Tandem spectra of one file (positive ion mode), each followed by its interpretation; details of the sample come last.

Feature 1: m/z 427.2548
70.0654	762	C4H8N+
71.0682	30
86.0967	206	C5H12N+
98.0603	172	C5H8NO+
126.0548	117	C6H8NO2+
183.1493	269	C10H19N2O+
184.1518	23
195.1133	37
199.1079	29
211.1438	701	C11H19N2O2+
212.1475	69
217.1181	966	C9H17N2O4+
218.1219	87
308.1965	24
314.1710	591	C14H24N3O5+
315.1742	81
427.2547	999	C20H35N4O6+ (precursor)
-> Likely formula C20H34N4O6 ([M+H]+, ion C20H35N4O6+). tR 1.1 min.
Structure candidates for C20H34N4O6 [M+H]+, most likely first: 0.12 CC(C)CC(N)C(=O)N1CCCC1C(=O)N1CCCC1C(=O)NC(C(=O)O)C(C)O (in silico) | 0.08 CCC(C)C(N)C(=O)N1CCCC1C(=O)N1CCCC1C(=O)NC(C(=O)O)C(C)O (in silico) | 0.80 other

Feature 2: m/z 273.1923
70.0654	184	C4H8N+
84.0810	42	C5H10N+
112.0871	57	C5H10N3+
116.0707	180	C5H10NO2+
123.0672	54	C5H7N4+
130.0972	62	C5H12N3O+
158.0929	117	C6H12N3O2+
175.1185	93	C6H15N4O2+
229.1078	43
232.0949	72
247.0825	48
257.1030	90
273.1920	999	C12H25N4O3+ (precursor)
-> Likely formula C12H24N4O3 ([M+H]+, ion C12H25N4O3+). tR 1.6 min.

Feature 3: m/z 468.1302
104.0266	74	C4H7ClN+
129.1023	876	C6H13N2O+
130.1042	69
140.0030	43
157.0972	928	C7H13N2O2+
158.0998	52
211.1460	46
276.0190	45	C11H12Cl2NO3+
294.0299	191	C11H14Cl2NO4+
296.0258	73
312.0401	802	C11H16Cl2NO5+
313.0444	90
314.0381	253
379.0854	43
397.0926	612
398.0966	105
399.0888	205
450.1189	145
468.1300	999	C18H28Cl2N3O7+ (precursor)
-> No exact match. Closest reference: a known compound, CC(N)C(=O)CC(NC1C2C(C(=O)CC(O)C2O)C(=O)OC1(C)C(Cl)Cl)C(N)=O ([M+H]+ 454.1142), shifted by +14.0157 (+CH2). Likely C18H27Cl2N3O7, observed as [M+H]+. Treat the relationship as a lead only. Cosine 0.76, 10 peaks. tR 2.9 min.

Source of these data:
Source: Burkholderia
Mass spectrometer: impact
Extract: solid-phase extraction
Medium: LB
Strain: Burkholderia multivorans CF-1
Time: 48 h
Data set: Burkholderia trimethoprim LB
Accession: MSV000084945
